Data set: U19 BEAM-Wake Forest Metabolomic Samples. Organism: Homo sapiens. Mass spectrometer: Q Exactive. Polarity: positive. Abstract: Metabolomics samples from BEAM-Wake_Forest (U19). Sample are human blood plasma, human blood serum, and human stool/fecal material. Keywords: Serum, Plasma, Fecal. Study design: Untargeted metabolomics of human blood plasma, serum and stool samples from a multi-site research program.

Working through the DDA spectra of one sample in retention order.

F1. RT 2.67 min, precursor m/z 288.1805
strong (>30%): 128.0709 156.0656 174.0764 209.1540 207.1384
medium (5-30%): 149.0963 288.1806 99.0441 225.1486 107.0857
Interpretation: The ion is C14H26NO5+.
Peak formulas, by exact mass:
99.0441 C5H7O2+ (loss of C9H19NO3)
107.0857 C8H11+ (loss of C6H15NO5)
149.0963 C10H13O+ (loss of C4H13NO4)
156.0656 C7H10NO3+ (loss of C7H16O2)
174.0764 C7H12NO4+ (loss of C7H14O)
207.1384 C13H19O2+ (loss of CH7NO3)
209.1540 C13H21O2+ (loss of CH5NO3)
225.1486 C13H21O3+ (loss of CH5NO2)
288.1806 C14H26NO5+ precursor

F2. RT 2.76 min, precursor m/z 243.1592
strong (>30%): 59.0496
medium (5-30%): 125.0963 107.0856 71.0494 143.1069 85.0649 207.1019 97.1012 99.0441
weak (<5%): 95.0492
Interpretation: The ion is C13H23O4+.
Peak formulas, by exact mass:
59.0496 C3H7O+ (loss of C10H16O3)
71.0494 C4H7O+ (loss of C9H16O3)
85.0649 C5H9O+ (loss of C8H14O3)
95.0492 C6H7O+ (loss of C7H16O3)
97.1012 C7H13+ (loss of C6H10O4)
99.0441 C5H7O2+ (loss of C8H16O2)
107.0856 C8H11+ (loss of C5H12O4)
125.0963 C8H13O+ (loss of C5H10O3)
143.1069 C8H15O2+ (loss of C5H8O2)

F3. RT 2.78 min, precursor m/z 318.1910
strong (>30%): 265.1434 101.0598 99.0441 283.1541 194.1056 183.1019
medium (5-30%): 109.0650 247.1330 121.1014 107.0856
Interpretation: C15H28NO6+; most likely C15H24O6 as [M+NH4]+. No structure assigned.
Peak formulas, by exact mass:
99.0441 C5H7O2+
101.0598 C5H9O2+
107.0856 C8H11+
109.0650 C7H9O+
121.1014 C9H13+ (loss of C6H15NO6)
183.1019 C10H15O3+ (loss of C5H13NO3)
247.1330 C15H19O3+ (loss of H9NO3)
265.1434 C15H21O4+ (loss of 2 H2O + NH3)
283.1541 C15H23O5+ (loss of H2O + NH3)

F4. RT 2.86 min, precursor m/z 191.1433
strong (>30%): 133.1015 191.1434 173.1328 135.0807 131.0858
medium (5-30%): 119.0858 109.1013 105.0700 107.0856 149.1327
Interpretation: The ion is C13H19O+.
Peak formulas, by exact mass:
105.0700 C8H9+ (loss of C5H10O)
107.0856 C8H11+ (loss of C5H8O)
109.1013 C8H13+ (loss of C5H6O)
119.0858 C9H11+ (loss of C4H8O)
131.0858 C10H11+ (loss of C3H8O)
133.1015 C10H13+ (loss of C3H6O)
135.0807 C9H11O+ (loss of C4H8)
149.1327 C11H17+ (loss of C2H2O)
173.1328 C13H17+ (loss of H2O)
191.1434 C13H19O+ precursor

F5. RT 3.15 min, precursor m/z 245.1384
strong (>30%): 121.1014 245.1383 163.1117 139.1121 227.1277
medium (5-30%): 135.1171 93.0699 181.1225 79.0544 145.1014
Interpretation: C12H21O5+; most likely C12H20O5 as [M+H]+. No structure assigned.
Peak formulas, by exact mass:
79.0544 C6H7+ (loss of C6H14O5)
93.0699 C7H9+ (loss of C5H12O5)
121.1014 C9H13+ (loss of C3H8O5)
135.1171 C10H15+ (loss of C2H6O5)
139.1121 C9H15O+ (loss of C3H6O4)
145.1014 C11H13+ (loss of CH8O5)
163.1117 C11H15O+ (loss of CH6O4)
181.1225 C11H17O2+ (loss of CH2O2 + H2O)
227.1277 C12H19O4+ (loss of H2O)
245.1383 C12H21O5+ precursor
Candidates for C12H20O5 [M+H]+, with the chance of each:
Pandangolide 1a, CC1CCCCCC(O)C(=O)C(O)CC(=O)O1 (0.09)
6-[5-(carboxymethyl)oxolan-2-yl]hexanoic acid, O=C(O)CCCCCC1CCC(CC(=O)O)O1 (0.05)
O=C(O)CCCCCCCC1OC(=O)CC1O (0.03)
something else (0.83)

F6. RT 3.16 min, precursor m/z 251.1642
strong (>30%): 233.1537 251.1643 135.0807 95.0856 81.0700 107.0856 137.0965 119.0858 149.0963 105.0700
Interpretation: C15H23O3+; most likely C15H22O3 as [M+H]+. No structure assigned.
Peak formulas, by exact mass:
81.0700 C6H9+ (loss of C9H14O3)
95.0856 C7H11+ (loss of C8H12O3)
105.0700 C8H9+ (loss of C7H14O3)
107.0856 C8H11+ (loss of C7H12O3)
119.0858 C9H11+ (loss of C6H12O3)
135.0807 C9H11O+ (loss of C6H12O2)
137.0965 C9H13O+ (loss of C6H10O2)
149.0963 C10H13O+ (loss of C5H10O2)
233.1537 C15H21O2+ (loss of H2O)
251.1643 C15H23O3+ precursor
Candidates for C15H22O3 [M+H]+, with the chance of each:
2-cis,4-trans-xanthoxin, CC(C=CC12OC1(C)CC(O)CC2(C)C)=CC=O (0.41)
CC(C=CC1(O)C(C)=CC(O)CC1(C)C)=CC=O (0.09)
CC(C=CC12OC(CC1(C)C)CC2(C)O)=CC=O (0.04)
something else (0.46)

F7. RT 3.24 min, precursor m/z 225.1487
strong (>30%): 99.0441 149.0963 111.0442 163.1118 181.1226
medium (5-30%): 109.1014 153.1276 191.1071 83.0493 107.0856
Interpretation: The ion is C13H21O3+.
Peak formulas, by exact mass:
83.0493 C5H7O+ (loss of C8H14O2)
99.0441 C5H7O2+ (loss of C8H14O)
107.0856 C8H11+ (loss of C5H10O3)
109.1014 C8H13+ (loss of C5H8O3)
111.0442 C6H7O2+ (loss of C7H14O)
149.0963 C10H13O+ (loss of C3H8O2)
153.1276 C10H17O+ (loss of C3H4O2)
163.1118 C11H15O+ (loss of C2H6O2)
181.1226 C11H17O2+ (loss of C2H4O)
191.1071 C12H15O2+ (loss of CH6O)

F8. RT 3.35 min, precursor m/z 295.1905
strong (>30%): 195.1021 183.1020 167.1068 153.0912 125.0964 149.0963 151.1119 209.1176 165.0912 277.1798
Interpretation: The ion is C17H27O4+.
Peak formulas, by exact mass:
125.0964 C8H13O+ (loss of C9H14O3)
149.0963 C10H13O+ (loss of C7H14O3)
151.1119 C10H15O+ (loss of C7H12O3)
153.0912 C9H13O2+ (loss of C8H14O2)
165.0912 C10H13O2+ (loss of C7H14O2)
167.1068 C10H15O2+ (loss of C7H12O2)
183.1020 C10H15O3+ (loss of C7H12O)
195.1021 C11H15O3+ (loss of C6H12O)
209.1176 C12H17O3+ (loss of C5H10O)
277.1798 C17H25O3+ (loss of H2O)

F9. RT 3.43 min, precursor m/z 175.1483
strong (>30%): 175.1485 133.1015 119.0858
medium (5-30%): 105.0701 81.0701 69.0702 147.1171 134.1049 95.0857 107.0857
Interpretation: The ion is C13H19+.
Peak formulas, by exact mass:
69.0702 C5H9+ (loss of C8H10)
81.0701 C6H9+ (loss of C7H10)
95.0857 C7H11+ (loss of C6H8)
105.0701 C8H9+ (loss of C5H10)
107.0857 C8H11+ (loss of C5H8)
119.0858 C9H11+ (loss of C4H8)
133.1015 C10H13+ (loss of C3H6)
147.1171 C11H15+ (loss of C2H4)
175.1485 C13H19+ precursor
Candidates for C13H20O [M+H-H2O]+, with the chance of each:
2,5,5-trimethyl-1,3,6,7-tetrahydronaphthalen-2-ol, CC1(O)CC=C2C(=CCCC2(C)C)C1 (0.12)
CC1=CC2=CC(O)CC(C)(C)C2CC1 (in silico) (0.03)
something else (0.85)

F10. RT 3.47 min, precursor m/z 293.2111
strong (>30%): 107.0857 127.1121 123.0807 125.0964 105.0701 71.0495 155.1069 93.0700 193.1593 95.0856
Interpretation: The ion is C18H29O3+.
Peak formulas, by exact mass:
71.0495 C4H7O+
93.0700 C7H9+
95.0856 C7H11+ (loss of C11H18O3)
105.0701 C8H9+ (loss of C10H20O3)
107.0857 C8H11+ (loss of C10H18O3)
123.0807 C8H11O+ (loss of C10H18O2)
125.0964 C8H13O+ (loss of C10H16O2)
127.1121 C8H15O+ (loss of C10H14O2)
155.1069 C9H15O2+ (loss of C9H14O)
193.1593 C13H21O+ (loss of C5H8O2)

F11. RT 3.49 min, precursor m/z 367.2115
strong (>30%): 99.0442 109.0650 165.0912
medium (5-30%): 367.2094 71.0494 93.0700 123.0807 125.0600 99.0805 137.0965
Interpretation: Tentative composition C20H31O6+.
Peak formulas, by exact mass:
71.0494 C4H7O+
93.0700 C7H9+
99.0442 C5H7O2+
99.0805 C6H11O+
109.0650 C7H9O+
123.0807 C8H11O+
125.0600 C7H9O2+
137.0965 C9H13O+
165.0912 C10H13O2+
367.2094 C20H31O6+ precursor

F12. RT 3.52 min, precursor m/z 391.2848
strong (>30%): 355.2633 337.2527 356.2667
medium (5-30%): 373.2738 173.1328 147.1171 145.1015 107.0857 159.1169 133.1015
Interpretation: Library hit: cholic acid; C24H40O5; [M+H-H2O]+; CC(CCC(=O)O)C1CCC2C3C(O)CC4CC(O)CCC4(C)C3CC(O)C12C. Ambiguous: 3a,4b,7a-trihydroxy-5b-cholanoic acid (CC(CCC(=O)O)C1CCC2C3C(O)CC4C(O)C(O)CCC4(C)C3CCC12C) fits too. (Steroids and steroid derivatives).
Peak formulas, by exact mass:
107.0857 C8H11+
133.1015 C10H13+
145.1015 C11H13+
147.1171 C11H15+
159.1169 C12H15+
173.1328 C13H17+
337.2527 C24H33O+ (loss of 3 H2O)
355.2633 C24H35O2+ (loss of 2 H2O)
373.2738 C24H37O3+ (loss of H2O)
